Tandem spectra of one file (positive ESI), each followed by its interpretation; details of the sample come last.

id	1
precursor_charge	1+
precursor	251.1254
59.050 <52> C3H7O+
131.054 <43>
178.184 <46>
191.070 <101>
193.084 <440> C9H14NaO3+ loss of C3H6O
251.125 <999> precursor
-> Composition C12H20NaO4+; not identified further. Retention time: 121 s.

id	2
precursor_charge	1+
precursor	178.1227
58.066 <92> C3H8N+
69.079 <46>
83.118 <49>
88.022 <321>
91.054 <70> C7H7+ loss of C4H9NO
97.009 <44>
119.049 <504> C8H7O+ loss of C3H9N
155.976 <103>
168.134 <47>
172.952 <66>
178.122 <999> precursor
-> Composition C11H16NO+; not identified further. Retention time: 93 s.
Possible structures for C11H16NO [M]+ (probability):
trimethyl(phenacyl)azanium, C[N+](C)(C)CC(=O)c1ccccc1: 0.23
(3-formylphenyl)methyl-trimethylazanium, C[N+](C)(C)Cc1cccc(C=O)c1: 0.18
(2-formylphenyl)methyl-trimethylazanium, C[N+](C)(C)Cc1ccccc1C=O: 0.17
(4-formylphenyl)methyl-trimethylazanium, C[N+](C)(C)Cc1ccc(C=O)cc1: 0.04
not listed: 0.38

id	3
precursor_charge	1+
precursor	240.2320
55.055 <39> C4H7+
57.070 <76> C4H9+
60.045 <47> C2H6NO+
69.070 <125> C5H9+
71.086 <43> C5H11+
83.086 <119> C6H11+
85.101 <44> C6H13+
97.101 <73> C7H13+
111.117 <52> C8H15+
149.092 <38>
198.222 <150> C13H28N+ loss of C2H2O
240.232 <999> precursor
-> Composition C15H30NO+; not identified further. Retention time: 137 s.

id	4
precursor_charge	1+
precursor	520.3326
87.044 <62> C4H7O2+
89.060 <999> C4H9O2+ (*CCOCCO)
133.086 <659> C6H13O3+ (*CCOCCOCCO)
177.112 <196> C8H17O4+ (*CCOCCOCCOCCO)
339.769 <55>
342.708 <54>
374.895 <54>
503.302 <68>
-> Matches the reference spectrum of undecaethylene glycol. Formula C22H46O12, ion [M+NH4]+, structure OCCOCCOCCOCCOCCOCCOCCOCCOCCOCCOCCO. Class: Organooxygen compounds. Retention time: 118 s.

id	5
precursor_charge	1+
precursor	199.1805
74.097 <999> C4H12N+
100.076 <370> C5H10NO+ loss of C6H13N
125.158 <37>
176.981 <189>
181.137 <40>
199.180 <379> precursor
-> Likely formula C11H22N2O ([M+H]+, ion C11H23N2O+). Class: Organic carbonic acids and derivatives. Retention time: 32 s.
Possible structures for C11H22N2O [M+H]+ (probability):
3-cyclohexyl-1,1-diethylurea, CCN(CC)C(=O)NC1CCCCC1: 0.11
not listed: 0.89

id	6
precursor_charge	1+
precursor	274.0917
60.045 <112> C2H6NO+
84.960 <74>
103.039 <89> C4H7O3+
112.040 <155> C5H6NO2+
121.028 <999> C7H5O2+
123.045 <95> C7H7O2+
138.055 <88> C7H8NO2+
151.039 <122> C8H7O3+
167.034 <353> C8H7O4+
172.061 <97> C7H10NO4+
179.035 <76>
196.060 <125> C9H10NO4+ loss of C2H6O3
197.044 <436> C9H9O5+ loss of C2H7NO2
214.070 <117>
232.082 <148> C9H14NO6+ loss of C2H2O
232.928 <233>
250.939 <105>
274.091 <416> precursor
-> Composition C11H16NO7+; not identified further. Class: Organooxygen compounds. Retention time: 13 s.

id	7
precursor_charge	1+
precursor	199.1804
54.962 <33>
62.920 <32>
69.992 <31>
74.097 <999> C4H12N+
100.076 <310> C5H10NO+ loss of C6H13N
126.090 <38>
176.981 <409>
199.181 <343> precursor
-> Likely formula C11H22N2O ([M+H]+, ion C11H23N2O+). Class: Organic carbonic acids and derivatives. Retention time: 98 s.
Possible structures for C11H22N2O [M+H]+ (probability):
3-cyclohexyl-1,1-diethylurea, CCN(CC)C(=O)NC1CCCCC1: 0.11
not listed: 0.89

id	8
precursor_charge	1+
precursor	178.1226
58.066 <176> C3H8N+
59.038 <41>
65.902 <41>
88.022 <199>
91.054 <88> C7H7+ loss of C4H9NO
107.110 <44>
119.049 <525> C8H7O+ loss of C3H9N
155.975 <106>
172.952 <84>
178.123 <999> precursor
-> Composition C11H16NO+; not identified further. Retention time: 62 s.
Possible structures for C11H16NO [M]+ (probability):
trimethyl(phenacyl)azanium, C[N+](C)(C)CC(=O)c1ccccc1: 0.23
(3-formylphenyl)methyl-trimethylazanium, C[N+](C)(C)Cc1cccc(C=O)c1: 0.18
(2-formylphenyl)methyl-trimethylazanium, C[N+](C)(C)Cc1ccccc1C=O: 0.17
(4-formylphenyl)methyl-trimethylazanium, C[N+](C)(C)Cc1ccc(C=O)cc1: 0.04
not listed: 0.38

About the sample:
Acquired on: Q Exactive
Method: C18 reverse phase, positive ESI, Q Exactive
Run type: blank
Title: ONR Primary Bile acids
MassIVE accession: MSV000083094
